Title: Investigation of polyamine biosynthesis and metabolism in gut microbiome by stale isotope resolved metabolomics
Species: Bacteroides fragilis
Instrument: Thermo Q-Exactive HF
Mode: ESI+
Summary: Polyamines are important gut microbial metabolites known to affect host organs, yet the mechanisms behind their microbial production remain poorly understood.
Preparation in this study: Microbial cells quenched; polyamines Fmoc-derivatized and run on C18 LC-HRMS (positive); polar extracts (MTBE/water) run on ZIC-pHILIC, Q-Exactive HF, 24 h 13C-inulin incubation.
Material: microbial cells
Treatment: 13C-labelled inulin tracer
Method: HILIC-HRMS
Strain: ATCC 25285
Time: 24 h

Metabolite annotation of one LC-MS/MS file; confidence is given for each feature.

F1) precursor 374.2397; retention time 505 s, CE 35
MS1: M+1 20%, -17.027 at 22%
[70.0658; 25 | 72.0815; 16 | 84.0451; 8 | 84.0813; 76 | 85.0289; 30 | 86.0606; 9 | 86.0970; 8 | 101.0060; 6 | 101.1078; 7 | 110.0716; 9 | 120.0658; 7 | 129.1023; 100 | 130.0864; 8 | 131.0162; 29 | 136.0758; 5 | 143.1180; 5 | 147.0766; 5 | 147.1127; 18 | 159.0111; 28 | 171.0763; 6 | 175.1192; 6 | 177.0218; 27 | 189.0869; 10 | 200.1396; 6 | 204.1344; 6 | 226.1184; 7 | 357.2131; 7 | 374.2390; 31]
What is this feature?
C16H32N5O5+; most likely C16H31N5O5 as [M+H]+. No structure assigned. Class: Polypeptides. Estimated probability 0.96.
Fragment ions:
- 374.2390 = precursor
- 357.2131 = C16H29N4O5+ (loss of NH3)
- 226.1184 = C10H16N3O3+
- 204.1344 = C8H18N3O3+
- 200.1396 = C9H18N3O2+
- 189.0869 = C7H13N2O4+
- 175.1192 = C6H15N4O2+
- 171.0763 = C7H11N2O3+
- 147.1127 = C6H15N2O2+
- 147.0766 = C5H11N2O3+
- 143.1180 = C7H15N2O+
- 136.0758 = C8H10NO+
- 130.0864 = C6H12NO2+
- 129.1023 = C6H13N2O+
- 120.0658 = C4H10NO3+
- 110.0716 = C5H8N3+
- 101.1078 = C5H13N2+
- 86.0970 = C5H12N+
- 86.0606 = C4H8NO+
- 85.0289 = C4H5O2+
- 84.0813 = C5H10N+
- 84.0451 = C4H6NO+
- 72.0815 = C4H10N+
- 70.0658 = C4H8N+

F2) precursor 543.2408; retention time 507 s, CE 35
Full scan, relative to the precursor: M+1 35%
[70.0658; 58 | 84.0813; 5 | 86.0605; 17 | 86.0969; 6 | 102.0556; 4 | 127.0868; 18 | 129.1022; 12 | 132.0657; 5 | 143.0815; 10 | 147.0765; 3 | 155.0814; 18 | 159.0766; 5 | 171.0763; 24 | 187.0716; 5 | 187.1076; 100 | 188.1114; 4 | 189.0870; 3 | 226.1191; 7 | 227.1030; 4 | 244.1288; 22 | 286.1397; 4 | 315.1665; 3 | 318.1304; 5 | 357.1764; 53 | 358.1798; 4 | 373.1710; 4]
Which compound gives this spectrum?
C22H35N6O10+; most likely C22H34N6O10 as [M+H]+. No structure assigned. Estimated probability 0.90.
Fragment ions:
- 318.1304 = C12H20N3O7+
- 244.1288 = C8H16N6O3+•
- 226.1191 = C10H16N3O3+
- 187.1076 = C8H15N2O3+
- 187.0716 = C7H11N2O4+
- 171.0763 = C7H11N2O3+
- 159.0766 = C6H11N2O3+
- 155.0814 = C7H11N2O2+
- 143.0815 = C6H11N2O2+
- 132.0657 = C5H10NO3+
- 129.1022 = C6H13N2O+
- 127.0868 = C6H11N2O+
- 86.0969 = C5H12N+
- 86.0605 = C4H8NO+
- 84.0813 = C5H10N+
- 70.0658 = C4H8N+
Chance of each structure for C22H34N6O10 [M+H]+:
- CC(NC(=O)C1CCCN1C(=O)CNC(=O)C1CC(O)CN1C(=O)C(CCC(=O)O)NC(=O)CN)C(=O)O (in silico), p=0.19
- other, p=0.81

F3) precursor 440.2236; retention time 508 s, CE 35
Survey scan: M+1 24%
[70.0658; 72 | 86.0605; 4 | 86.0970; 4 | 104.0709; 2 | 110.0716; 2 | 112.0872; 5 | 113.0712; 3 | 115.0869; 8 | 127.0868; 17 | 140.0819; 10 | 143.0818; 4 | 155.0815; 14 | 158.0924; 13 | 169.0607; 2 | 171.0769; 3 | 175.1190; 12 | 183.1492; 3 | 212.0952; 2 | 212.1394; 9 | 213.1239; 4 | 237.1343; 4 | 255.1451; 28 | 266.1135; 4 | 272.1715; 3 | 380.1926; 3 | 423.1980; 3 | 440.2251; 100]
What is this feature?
C18H30N7O6+; most likely C18H29N7O6 as [M+H]+. No structure assigned. Class: Polypeptides. Estimated probability 0.96.
Fragment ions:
- 440.2251 = precursor
- 272.1715 = C11H22N5O3+
- 266.1135 = C12H16N3O4+
- 255.1451 = C11H19N4O3+
- 213.1239 = C10H17N2O3+
- 212.1394 = C10H18N3O2+
- 175.1190 = C6H15N4O2+
- 171.0769 = C7H11N2O3+
- 158.0924 = C6H12N3O2+
- 155.0815 = C7H11N2O2+
- 143.0818 = C6H11N2O2+
- 140.0819 = C6H10N3O+
- 127.0868 = C6H11N2O+
- 115.0869 = C5H11N2O+
- 113.0712 = C5H9N2O+
- 112.0872 = C5H10N3+
- 86.0970 = C5H12N+
- 86.0605 = C4H8NO+
- 70.0658 = C4H8N+
Chance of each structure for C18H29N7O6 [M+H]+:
- N=C(N)NCCCC(NC(=O)C1CCCN1C(=O)CNC(=O)C1CCC(=O)N1)C(=O)O (in silico), p=0.11
- other, p=0.89

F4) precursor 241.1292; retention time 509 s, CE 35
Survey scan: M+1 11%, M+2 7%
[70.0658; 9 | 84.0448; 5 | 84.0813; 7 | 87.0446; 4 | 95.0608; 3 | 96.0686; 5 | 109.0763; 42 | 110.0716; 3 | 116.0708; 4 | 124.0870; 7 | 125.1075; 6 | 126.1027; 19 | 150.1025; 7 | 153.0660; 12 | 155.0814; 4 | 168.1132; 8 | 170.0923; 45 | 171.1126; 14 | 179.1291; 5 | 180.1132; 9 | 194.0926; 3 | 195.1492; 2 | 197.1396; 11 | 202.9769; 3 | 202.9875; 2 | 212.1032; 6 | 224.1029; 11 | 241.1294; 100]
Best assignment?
Tentative: Anserine (C10H16N4O3, [M+H]+), c1ncn(C)c1CC(N=C(O)CCN)C(=O)O, or a close isomer. Compound class: Peptidomimetics.
Fragment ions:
- 241.1294 = precursor
- 224.1029 = C10H14N3O3+ (loss of NH3)
- 212.1032 = C9H14N3O3+ (loss of CH3N)
- 197.1396 = C9H17N4O+ (loss of CO2)
- 194.0926 = C9H12N3O2+ (loss of CH5NO)
- 180.1132 = C9H14N3O+ (loss of CH3NO2)
- 179.1291 = C9H15N4+ (loss of CH2O3)
- 170.0923 = C7H12N3O2+ (loss of C3H5NO)
- 168.1132 = C8H14N3O+ (loss of C2H3NO2)
- 153.0660 = C7H9N2O2+ (loss of C3H8N2O)
- 150.1025 = C8H12N3+ (loss of C2H5NO3)
- 126.1027 = C6H12N3+
- 124.0870 = C6H10N3+
- 109.0763 = C6H9N2+
- 95.0608 = C5H7N2+

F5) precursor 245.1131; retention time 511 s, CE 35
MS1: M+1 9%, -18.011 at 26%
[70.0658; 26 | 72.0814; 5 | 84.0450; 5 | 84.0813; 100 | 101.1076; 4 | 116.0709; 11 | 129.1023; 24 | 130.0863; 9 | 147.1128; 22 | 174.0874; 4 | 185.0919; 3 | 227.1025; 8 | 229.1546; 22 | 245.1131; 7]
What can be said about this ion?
The ion is C10H17N2O5+. Class: Carboxylic acids and derivatives. Estimated probability 1.00.
Fragment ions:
- 245.1131 = precursor
- 227.1025 = C10H15N2O4+ (loss of H2O)
- 147.1128 = C6H15N2O2+ (loss of C4H2O3)
- 130.0863 = C6H12NO2+
- 129.1023 = C6H13N2O+
- 116.0709 = C5H10NO2+
- 84.0813 = C5H10N+
- 84.0450 = C4H6NO+
- 72.0814 = C4H10N+
- 70.0658 = C4H8N+

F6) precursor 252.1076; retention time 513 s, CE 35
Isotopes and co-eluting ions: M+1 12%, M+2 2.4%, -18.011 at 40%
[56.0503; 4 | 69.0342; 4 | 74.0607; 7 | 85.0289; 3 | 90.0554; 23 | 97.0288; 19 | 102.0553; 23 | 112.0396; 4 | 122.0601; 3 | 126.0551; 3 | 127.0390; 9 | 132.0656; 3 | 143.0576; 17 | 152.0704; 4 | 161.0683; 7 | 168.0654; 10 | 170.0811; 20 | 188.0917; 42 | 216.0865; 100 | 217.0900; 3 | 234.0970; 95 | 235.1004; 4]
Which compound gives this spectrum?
C9H18NO7+; most likely C9H17NO7 as [M+H]+. No structure assigned. Class: Carboxylic acids and derivatives. Estimated probability 0.99.
Fragment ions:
- 234.0970 = C9H16NO6+ (loss of H2O)
- 216.0865 = C9H14NO5+ (loss of 2 H2O)
- 188.0917 = C8H14NO4+ (loss of CH2O2 + H2O)
- 170.0811 = C8H12NO3+ (loss of CH6O4)
- 168.0654 = C8H10NO3+ (loss of CH8O4)
- 127.0390 = C6H7O3+
- 112.0396 = C5H6NO2+
- 102.0553 = C4H8NO2+
- 97.0288 = C5H5O2+
- 90.0554 = C3H8NO2+
- 74.0607 = C3H8NO+
Chance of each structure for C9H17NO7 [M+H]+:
- N-(1-Deoxy-1-fructosyl)alanine, CC(NCC1(O)OC(CO)C(O)C1O)C(=O)O, p=0.17
- N-(1-deoxy-fructopyranos-1-yl)-alanine betaine, CC(NCC1(O)OCC(O)C(O)C1O)C(=O)O, p=0.11
- CC(NCC(=O)C(O)C(O)C(O)CO)C(=O)O, p=0.06
- CC(NC(C=O)C(O)C(O)C(O)CO)C(=O)O, p=0.04
- CC(NC1(CO)OCC(O)C(O)C1O)C(=O)O, p=0.04
- other, p=0.58

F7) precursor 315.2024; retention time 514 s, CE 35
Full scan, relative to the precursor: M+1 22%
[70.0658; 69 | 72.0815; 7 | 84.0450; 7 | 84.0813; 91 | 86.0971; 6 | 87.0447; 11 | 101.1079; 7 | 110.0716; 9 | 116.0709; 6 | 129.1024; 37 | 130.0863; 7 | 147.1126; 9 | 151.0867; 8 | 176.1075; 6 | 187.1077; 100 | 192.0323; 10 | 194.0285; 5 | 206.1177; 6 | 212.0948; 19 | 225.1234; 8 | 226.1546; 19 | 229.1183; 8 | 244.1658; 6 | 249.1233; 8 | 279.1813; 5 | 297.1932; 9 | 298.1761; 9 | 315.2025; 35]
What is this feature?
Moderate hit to alanylprolyllysine, CC(N)C(=O)N1CCCC1C(=O)NC(CCCCN)C(=O)O; C14H26N4O4 as [M+H]+. The formula is firmer than the structure. (Organic Polymers > Polypeptides).
Fragment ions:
- 315.2025 = precursor
- 298.1761 = C14H24N3O4+ (loss of NH3)
- 297.1932 = C14H25N4O3+ (loss of H2O)
- 279.1813 = C14H23N4O2+ (loss of 2 H2O)
- 244.1658 = C11H22N3O3+ (loss of C3H5NO)
- 226.1546 = C11H20N3O2+ (loss of C3H7NO2)
- 187.1077 = C8H15N2O3+
- 147.1126 = C6H15N2O2+
- 130.0863 = C6H12NO2+
- 129.1024 = C6H13N2O+
- 116.0709 = C5H10NO2+
- 101.1079 = C5H13N2+
- 84.0813 = C5H10N+
- 70.0658 = C4H8N+

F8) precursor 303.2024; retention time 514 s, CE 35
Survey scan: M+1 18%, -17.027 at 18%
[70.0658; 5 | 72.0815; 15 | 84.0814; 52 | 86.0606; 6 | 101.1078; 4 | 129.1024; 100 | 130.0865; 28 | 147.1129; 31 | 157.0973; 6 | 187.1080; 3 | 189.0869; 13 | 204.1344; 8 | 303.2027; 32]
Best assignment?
C13H27N4O4+; most likely C13H26N4O4 as [M+H]+. No structure assigned. Estimated probability 0.97.
Fragment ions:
- 303.2027 = precursor
- 204.1344 = C8H18N3O3+ (loss of C5H9NO)
- 189.0869 = C7H13N2O4+
- 157.0973 = C7H13N2O2+
- 147.1129 = C6H15N2O2+
- 130.0865 = C6H12NO2+
- 129.1024 = C6H13N2O+
- 86.0606 = C4H8NO+
- 84.0814 = C5H10N+
- 72.0815 = C4H10N+
- 70.0658 = C4H8N+

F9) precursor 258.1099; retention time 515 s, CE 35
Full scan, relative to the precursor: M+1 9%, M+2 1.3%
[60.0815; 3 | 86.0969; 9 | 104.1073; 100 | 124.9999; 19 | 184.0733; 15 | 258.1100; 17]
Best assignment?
Neutral formula C8H20NO6P ([M+H]+); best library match Glycero-3-phosphocholine, SMILES C[N+](C)(C)CCOP(=O)([O-])OCC(O)CO. Belongs to Lipids and lipid-like molecules > Glycerophospholipids.
Fragment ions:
- 258.1100 = precursor
- 184.0733 = C5H15NO4P+ (loss of C3H6O2)
- 124.9999 = C2H6O4P+
- 104.1073 = C5H14NO+
- 86.0969 = C5H12N+
- 60.0815 = C3H10N+

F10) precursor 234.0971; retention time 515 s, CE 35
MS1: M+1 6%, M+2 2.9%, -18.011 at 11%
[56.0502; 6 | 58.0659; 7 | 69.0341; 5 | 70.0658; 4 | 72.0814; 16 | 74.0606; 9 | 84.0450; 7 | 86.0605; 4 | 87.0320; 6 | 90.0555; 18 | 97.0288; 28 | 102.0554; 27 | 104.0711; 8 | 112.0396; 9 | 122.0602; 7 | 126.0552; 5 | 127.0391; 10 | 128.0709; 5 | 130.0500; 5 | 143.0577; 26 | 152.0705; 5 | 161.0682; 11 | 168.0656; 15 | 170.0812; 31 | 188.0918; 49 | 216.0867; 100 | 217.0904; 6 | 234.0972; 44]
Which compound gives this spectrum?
The ion is C9H16NO6+. Class: Carboxylic acids and derivatives. Estimated probability 1.00.
Fragment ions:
- 234.0972 = precursor
- 216.0867 = C9H14NO5+ (loss of H2O)
- 188.0918 = C8H14NO4+ (loss of CH2O2)
- 170.0812 = C8H12NO3+ (loss of CH2O2 + H2O)
- 168.0656 = C8H10NO3+ (loss of CH6O3)
- 152.0705 = C8H10NO2+ (loss of CH6O4)
- 130.0500 = C5H8NO3+
- 128.0709 = C6H10NO2+
- 127.0391 = C6H7O3+
- 126.0552 = C6H8NO2+
- 122.0602 = C7H8NO+
- 112.0396 = C5H6NO2+
- 104.0711 = C4H10NO2+
- 102.0554 = C4H8NO2+
- 97.0288 = C5H5O2+
- 90.0555 = C3H8NO2+
- 86.0605 = C4H8NO+
- 84.0450 = C4H6NO+
- 74.0606 = C3H8NO+
- 72.0814 = C4H10N+
- 70.0658 = C4H8N+
- 69.0341 = C4H5O+
- 58.0659 = C3H8N+
- 56.0502 = C3H6N+

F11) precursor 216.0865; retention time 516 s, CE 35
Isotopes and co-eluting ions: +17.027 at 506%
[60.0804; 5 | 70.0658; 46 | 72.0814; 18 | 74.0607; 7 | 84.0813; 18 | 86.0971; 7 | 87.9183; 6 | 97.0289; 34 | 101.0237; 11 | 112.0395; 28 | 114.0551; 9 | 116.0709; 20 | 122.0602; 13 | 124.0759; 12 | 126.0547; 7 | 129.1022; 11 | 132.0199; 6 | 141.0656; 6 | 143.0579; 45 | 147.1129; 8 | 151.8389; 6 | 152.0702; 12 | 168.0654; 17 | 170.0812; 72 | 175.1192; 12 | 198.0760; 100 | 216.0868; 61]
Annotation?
The ion is C9H14NO5+. Class: Carboxylic acids and derivatives. Estimated probability 1.00.
Fragment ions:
- 216.0868 = precursor
- 198.0760 = C9H12NO4+ (loss of H2O)
- 170.0812 = C8H12NO3+ (loss of CH2O2)
- 168.0654 = C8H10NO3+ (loss of CH4O2)
- 152.0702 = C8H10NO2+ (loss of CH2O2 + H2O)
- 126.0547 = C6H8NO2+ (loss of C3H6O3)
- 124.0759 = C7H10NO+ (loss of C2H4O4)
- 122.0602 = C7H8NO+ (loss of C2H6O4)
- 116.0709 = C5H10NO2+
- 114.0551 = C5H8NO2+
- 112.0395 = C5H6NO2+
- 101.0237 = C4H5O3+
- 97.0289 = C5H5O2+
- 86.0971 = C5H12N+
- 84.0813 = C5H10N+
- 74.0607 = C3H8NO+
- 72.0814 = C4H10N+
- 70.0658 = C4H8N+
- 60.0804 = C3H10N+

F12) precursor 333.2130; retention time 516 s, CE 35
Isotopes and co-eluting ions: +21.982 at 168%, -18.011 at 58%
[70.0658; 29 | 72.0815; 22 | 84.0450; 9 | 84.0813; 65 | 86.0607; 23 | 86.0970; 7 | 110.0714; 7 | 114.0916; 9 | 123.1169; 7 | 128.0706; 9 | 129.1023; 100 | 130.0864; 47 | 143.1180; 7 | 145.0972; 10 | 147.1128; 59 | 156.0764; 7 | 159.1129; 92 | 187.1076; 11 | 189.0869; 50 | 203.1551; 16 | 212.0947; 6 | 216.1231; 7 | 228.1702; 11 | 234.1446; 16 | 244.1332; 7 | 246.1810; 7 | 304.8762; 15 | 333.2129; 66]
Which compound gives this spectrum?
C14H29N4O5+; most likely C14H28N4O5 as [M+H]+. No structure assigned. Class: Polypeptides. Estimated probability 0.97.
Fragment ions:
- 333.2129 = precursor
- 246.1810 = C11H24N3O3+ (loss of C3H5NO2)
- 234.1446 = C9H20N3O4+ (loss of C5H9NO)
- 216.1231 = C10H18NO4+
- 203.1551 = C13H19N2+
- 189.0869 = C7H13N2O4+
- 187.1076 = C8H15N2O3+
- 159.1129 = C7H15N2O2+
- 156.0764 = C6H10N3O2+
- 147.1128 = C6H15N2O2+
- 145.0972 = C6H13N2O2+
- 143.1180 = C7H15N2O+
- 130.0864 = C6H12NO2+
- 129.1023 = C6H13N2O+
- 128.0706 = C6H10NO2+
- 123.1169 = C9H15+
- 114.0916 = C6H12NO+
- 110.0714 = C5H8N3+
- 86.0970 = C5H12N+
- 86.0607 = C4H8NO+
- 84.0813 = C5H10N+
- 84.0450 = C4H6NO+
- 72.0815 = C4H10N+
- 70.0658 = C4H8N+

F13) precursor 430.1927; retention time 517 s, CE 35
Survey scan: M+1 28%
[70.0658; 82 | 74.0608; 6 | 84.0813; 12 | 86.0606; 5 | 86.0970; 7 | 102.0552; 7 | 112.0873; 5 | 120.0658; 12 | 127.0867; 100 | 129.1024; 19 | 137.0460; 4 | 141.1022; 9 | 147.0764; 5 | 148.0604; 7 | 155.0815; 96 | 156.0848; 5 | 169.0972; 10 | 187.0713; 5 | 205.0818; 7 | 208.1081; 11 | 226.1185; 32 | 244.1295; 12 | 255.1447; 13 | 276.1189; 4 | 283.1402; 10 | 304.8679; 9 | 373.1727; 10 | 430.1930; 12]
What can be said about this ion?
C17H28N5O8+; most likely C17H27N5O8 as [M+H]+. No structure assigned. Class: Polypeptides. Estimated probability 0.97.
Fragment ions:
- 430.1930 = precursor
- 373.1727 = C15H25N4O7+ (loss of C2H3NO)
- 276.1189 = C10H18N3O6+
- 255.1447 = C10H23O7+
- 244.1295 = C10H18N3O4+
- 226.1185 = C10H16N3O3+
- 208.1081 = C10H14N3O2+
- 205.0818 = C7H13N2O5+
- 187.0713 = C7H11N2O4+
- 169.0972 = C8H13N2O2+
- 155.0815 = C7H11N2O2+
- 148.0604 = C5H10NO4+
- 147.0764 = C5H11N2O3+
- 141.1022 = C7H13N2O+
- 137.0460 = C5H5N4O+
- 129.1024 = C6H13N2O+
- 127.0867 = C6H11N2O+
- 120.0658 = C4H10NO3+
- 112.0873 = C5H10N3+
- 102.0552 = C4H8NO2+
- 86.0970 = C5H12N+
- 86.0606 = C4H8NO+
- 84.0813 = C5H10N+
- 74.0608 = C3H8NO+
- 70.0658 = C4H8N+
Chance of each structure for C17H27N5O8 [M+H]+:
- CC(NC(=O)C1CCCN1C(=O)CN)C(=O)NCC(=O)NC(CCC(=O)O)C(=O)O (in silico), p=0.22
- other, p=0.78

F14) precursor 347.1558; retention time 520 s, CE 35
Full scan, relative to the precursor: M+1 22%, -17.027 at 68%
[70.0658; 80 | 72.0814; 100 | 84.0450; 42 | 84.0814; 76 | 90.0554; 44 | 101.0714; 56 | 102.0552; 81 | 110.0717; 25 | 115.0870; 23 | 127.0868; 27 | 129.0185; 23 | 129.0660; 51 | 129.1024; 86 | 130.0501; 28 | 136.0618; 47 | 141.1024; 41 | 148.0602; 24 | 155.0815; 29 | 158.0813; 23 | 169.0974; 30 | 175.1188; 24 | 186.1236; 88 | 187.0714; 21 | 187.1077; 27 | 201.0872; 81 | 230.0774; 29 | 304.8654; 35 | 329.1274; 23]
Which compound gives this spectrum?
C13H23N4O7+; most likely C13H22N4O7 as [M+H]+. No structure assigned. Estimated probability 0.96.
Fragment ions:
- 230.0774 = C8H12N3O5+
- 201.0872 = C8H13N2O4+
- 187.1077 = C8H15N2O3+
- 187.0714 = C7H11N2O4+
- 186.1236 = C8H16N3O2+
- 175.1188 = C6H15N4O2+
- 169.0974 = C8H13N2O2+
- 158.0813 = C7H12NO3+
- 155.0815 = C7H11N2O2+
- 148.0602 = C5H10NO4+
- 141.1024 = C7H13N2O+
- 130.0501 = C5H8NO3+
- 129.1024 = C6H13N2O+
- 129.0660 = C5H9N2O2+
- 129.0185 = C5H5O4+
- 127.0868 = C6H11N2O+
- 115.0870 = C5H11N2O+
- 110.0717 = C5H8N3+
- 102.0552 = C4H8NO2+
- 101.0714 = C4H9N2O+
- 90.0554 = C3H8NO2+
- 84.0814 = C5H10N+
- 84.0450 = C4H6NO+
- 72.0814 = C4H10N+
- 70.0658 = C4H8N+

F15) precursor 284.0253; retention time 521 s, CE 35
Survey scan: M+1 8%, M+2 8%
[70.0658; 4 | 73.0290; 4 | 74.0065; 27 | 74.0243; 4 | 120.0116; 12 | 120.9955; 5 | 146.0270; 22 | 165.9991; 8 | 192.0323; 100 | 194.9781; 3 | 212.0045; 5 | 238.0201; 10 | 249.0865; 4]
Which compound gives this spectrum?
C8H14NO6S2+; most likely C8H13NO6S2 as [M+H]+. No structure assigned. Class: Carboxylic acids and derivatives. Estimated probability 0.99.
Fragment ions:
- 238.0201 = C7H12NO4S2+ (loss of CH2O2)
- 212.0045 = C5H10NO4S2+ (loss of C3H4O2)
- 192.0323 = C6H10NO4S+ (loss of C2H4O2S)
- 165.9991 = C4H8NO2S2+
- 146.0270 = C5H8NO2S+
- 120.9955 = C3H5O3S+
- 120.0116 = C3H6NO2S+
- 74.0065 = C2H4NS+
- 73.0290 = C3H5O2+
Chance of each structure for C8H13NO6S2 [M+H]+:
- CC(O)C(=O)NC(CSSCC(=O)O)C(=O)O (in silico), p=0.12
- other, p=0.88

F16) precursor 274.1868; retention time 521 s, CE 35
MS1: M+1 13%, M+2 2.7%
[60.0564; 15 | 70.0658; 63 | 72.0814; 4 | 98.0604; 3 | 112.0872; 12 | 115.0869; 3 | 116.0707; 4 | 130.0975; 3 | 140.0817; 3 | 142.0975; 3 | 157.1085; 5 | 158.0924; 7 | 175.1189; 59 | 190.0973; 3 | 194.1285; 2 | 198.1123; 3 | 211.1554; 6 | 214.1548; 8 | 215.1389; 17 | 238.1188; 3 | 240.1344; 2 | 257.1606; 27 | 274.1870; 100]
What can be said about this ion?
C11H24N5O3+; most likely C11H23N5O3 as [M+H]+. No structure assigned. Class: Carboxylic acids and derivatives. Estimated probability 0.98.
Fragment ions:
- 274.1870 = precursor
- 257.1606 = C11H21N4O3+ (loss of NH3)
- 215.1389 = C10H19N2O3+ (loss of CH5N3)
- 214.1548 = C10H20N3O2+ (loss of CH4N2O)
- 211.1554 = C10H19N4O+ (loss of CH5NO2)
- 175.1189 = C6H15N4O2+ (loss of C5H9NO)
- 158.0924 = C6H12N3O2+
- 157.1085 = C6H13N4O+
- 142.0975 = C6H12N3O+
- 140.0817 = C6H10N3O+
- 116.0707 = C5H10NO2+
- 115.0869 = C5H11N2O+
- 112.0872 = C5H10N3+
- 98.0604 = C5H8NO+
- 72.0814 = C4H10N+
- 70.0658 = C4H8N+
Chance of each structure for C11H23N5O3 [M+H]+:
- Arg-Val, CC(C)C(NC(=O)C(N)CCCNC(=N)N)C(=O)O, p=0.20
- other, p=0.80

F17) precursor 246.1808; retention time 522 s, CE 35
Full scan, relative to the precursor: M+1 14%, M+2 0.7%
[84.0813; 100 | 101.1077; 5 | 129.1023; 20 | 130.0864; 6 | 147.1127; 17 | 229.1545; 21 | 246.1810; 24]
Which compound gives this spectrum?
The ion is C11H24N3O3+. Class: Carboxylic acids and derivatives. Estimated probability 1.00.
Fragment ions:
- 246.1810 = precursor
- 229.1545 = C11H21N2O3+ (loss of NH3)
- 147.1127 = C6H15N2O2+ (loss of C5H9NO)
- 130.0864 = C6H12NO2+
- 129.1023 = C6H13N2O+
- 101.1077 = C5H13N2+
- 84.0813 = C5H10N+

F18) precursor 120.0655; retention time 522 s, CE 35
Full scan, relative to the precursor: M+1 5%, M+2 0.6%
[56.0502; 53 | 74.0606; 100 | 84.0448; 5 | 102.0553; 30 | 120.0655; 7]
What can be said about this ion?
The ion is C4H10NO3+. Class: Carboxylic acids and derivatives. Estimated probability 1.00.
Fragment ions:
- 120.0655 = precursor
- 102.0553 = C4H8NO2+ (loss of H2O)
- 84.0448 = C4H6NO+ (loss of 2 H2O)
- 74.0606 = C3H8NO+ (loss of CH2O2)
- 56.0502 = C3H6N+ (loss of CH2O2 + H2O)

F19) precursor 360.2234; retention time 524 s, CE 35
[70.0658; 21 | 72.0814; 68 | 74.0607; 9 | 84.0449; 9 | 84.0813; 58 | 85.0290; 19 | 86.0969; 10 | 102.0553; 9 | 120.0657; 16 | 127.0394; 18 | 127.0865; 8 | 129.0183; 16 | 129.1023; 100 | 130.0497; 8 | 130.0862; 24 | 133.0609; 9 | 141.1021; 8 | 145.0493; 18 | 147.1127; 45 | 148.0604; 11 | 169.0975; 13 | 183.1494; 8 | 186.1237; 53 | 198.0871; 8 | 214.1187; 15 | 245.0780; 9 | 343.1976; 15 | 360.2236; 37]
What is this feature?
C15H30N5O5+; most likely C15H29N5O5 as [M+H]+. No structure assigned. Class: Polypeptides. Estimated probability 0.94.
Fragment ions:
- 360.2236 = precursor
- 343.1976 = C15H27N4O5+ (loss of NH3)
- 214.1187 = C9H16N3O3+
- 198.0871 = C8H12N3O3+
- 186.1237 = C8H16N3O2+
- 183.1494 = C10H19N2O+
- 169.0975 = C8H13N2O2+
- 148.0604 = C5H10NO4+
- 147.1127 = C6H15N2O2+
- 145.0493 = C6H9O4+
- 141.1021 = C7H13N2O+
- 133.0609 = C4H9N2O3+
- 130.0862 = C6H12NO2+
- 130.0497 = C5H8NO3+
- 129.1023 = C6H13N2O+
- 129.0183 = C5H5O4+
- 127.0865 = C6H11N2O+
- 127.0394 = C6H7O3+
- 120.0657 = C4H10NO3+
- 102.0553 = C4H8NO2+
- 86.0969 = C5H12N+
- 85.0290 = C4H5O2+
- 84.0813 = C5H10N+
- 84.0449 = C4H6NO+
- 74.0607 = C3H8NO+
- 72.0814 = C4H10N+
- 70.0658 = C4H8N+
Chance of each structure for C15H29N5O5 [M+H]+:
- Asn-Val-Lys, CC(C)C(NC(=O)C(N)CC(N)=O)C(=O)NC(CCCCN)C(=O)O, p=0.52
- other, p=0.48

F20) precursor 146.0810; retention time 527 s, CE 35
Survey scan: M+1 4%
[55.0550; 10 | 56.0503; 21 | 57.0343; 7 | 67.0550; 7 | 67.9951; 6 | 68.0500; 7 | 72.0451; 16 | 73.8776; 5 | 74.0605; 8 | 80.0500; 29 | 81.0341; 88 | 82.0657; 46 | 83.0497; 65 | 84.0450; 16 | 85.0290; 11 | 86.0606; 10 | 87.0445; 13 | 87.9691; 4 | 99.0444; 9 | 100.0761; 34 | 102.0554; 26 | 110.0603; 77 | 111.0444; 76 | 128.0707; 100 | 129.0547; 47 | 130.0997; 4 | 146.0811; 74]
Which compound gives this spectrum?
The ion is C6H12NO3+. Estimated probability 1.00.
Fragment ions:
- 146.0811 = precursor
- 129.0547 = C6H9O3+ (loss of NH3)
- 128.0707 = C6H10NO2+ (loss of H2O)
- 111.0444 = C6H7O2+ (loss of H2O + NH3)
- 110.0603 = C6H8NO+ (loss of 2 H2O)
- 102.0554 = C4H8NO2+ (loss of C2H4O)
- 100.0761 = C5H10NO+ (loss of CH2O2)
- 99.0444 = C5H7O2+ (loss of CH5NO)
- 87.0445 = C4H7O2+ (loss of C2H5NO)
- 86.0606 = C4H8NO+ (loss of C2H4O2)
- 85.0290 = C4H5O2+ (loss of C2H7NO)
- 84.0450 = C4H6NO+ (loss of C2H6O2)
- 83.0497 = C5H7O+ (loss of CH5NO2)
- 82.0657 = C5H8N+ (loss of CH2O2 + H2O)
- 81.0341 = C5H5O+ (loss of CH7NO2)
- 80.0500 = C5H6N+ (loss of CH6O3)
- 74.0605 = C3H8NO+ (loss of C3H4O2)
- 72.0451 = C3H6NO+ (loss of C3H6O2)
- 68.0500 = C4H6N+ (loss of C2H6O3)
- 67.0550 = C5H7+ (loss of CH5NO3)
- 57.0343 = C3H5O+ (loss of C3H7NO2)
- 56.0503 = C3H6N+ (loss of C3H6O3)
- 55.0550 = C4H7+ (loss of C2H5NO3)

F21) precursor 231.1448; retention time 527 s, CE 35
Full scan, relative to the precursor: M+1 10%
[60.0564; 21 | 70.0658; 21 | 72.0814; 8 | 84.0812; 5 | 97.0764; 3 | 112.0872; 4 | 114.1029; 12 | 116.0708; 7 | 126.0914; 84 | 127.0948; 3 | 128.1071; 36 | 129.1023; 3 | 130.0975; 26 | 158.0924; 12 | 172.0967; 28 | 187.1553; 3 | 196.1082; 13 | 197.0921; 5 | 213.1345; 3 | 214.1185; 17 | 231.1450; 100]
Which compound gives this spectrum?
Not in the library, but it fragments like Octopine (CC(NC(CCCN=C(N)N)C(=O)O)C(=O)O) offset by -15.9949 = -O. 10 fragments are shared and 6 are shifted. That gives C9H18N4O3 ([M+H]+). Likely change: one oxygen fewer (a deoxy form). The scaffold is a hypothesis.
Fragment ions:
- 231.1450 = precursor
- 214.1185 = C9H16N3O3+ (loss of NH3)
- 213.1345 = C9H17N4O2+ (loss of H2O)
- 172.0967 = C8H14NO3+ (loss of CH5N3)
- 158.0924 = C6H12N3O2+ (loss of C3H7NO)
- 130.0975 = C5H12N3O+
- 128.1071 = C7H14NO+
- 126.0914 = C7H12NO+
- 116.0708 = C5H10NO2+
- 114.1029 = C5H12N3+
- 112.0872 = C5H10N3+
- 97.0764 = C5H9N2+
- 72.0814 = C4H10N+
- 70.0658 = C4H8N+

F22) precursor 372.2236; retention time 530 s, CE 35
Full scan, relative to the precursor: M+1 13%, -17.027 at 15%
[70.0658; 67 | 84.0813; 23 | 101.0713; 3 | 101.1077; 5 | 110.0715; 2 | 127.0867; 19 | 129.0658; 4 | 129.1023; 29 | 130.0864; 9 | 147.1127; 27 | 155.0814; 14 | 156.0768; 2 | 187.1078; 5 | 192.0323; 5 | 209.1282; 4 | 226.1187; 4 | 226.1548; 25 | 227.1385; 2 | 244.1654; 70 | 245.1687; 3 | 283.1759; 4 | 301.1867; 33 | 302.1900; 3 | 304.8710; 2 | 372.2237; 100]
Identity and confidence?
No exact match. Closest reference: alanylprolyllysine, CC(N)C(=O)N1CCCC1C(=O)NC(CCCCN)C(=O)O ([M+H]+ 315.2027), shifted by +57.0215 (+C2H3NO). 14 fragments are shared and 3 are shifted. That gives C16H29N5O5 ([M+H]+). Treat the relationship as a lead only.
Fragment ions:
- 372.2237 = precursor
- 301.1867 = C13H25N4O4+ (loss of C3H5NO)
- 244.1654 = C11H22N3O3+
- 226.1548 = C11H20N3O2+
- 226.1187 = C10H16N3O3+
- 209.1282 = C11H17N2O2+
- 187.1078 = C8H15N2O3+
- 155.0814 = C7H11N2O2+
- 147.1127 = C6H15N2O2+
- 130.0864 = C6H12NO2+
- 129.1023 = C6H13N2O+
- 127.0867 = C6H11N2O+
- 101.1077 = C5H13N2+
- 84.0813 = C5H10N+
- 70.0658 = C4H8N+
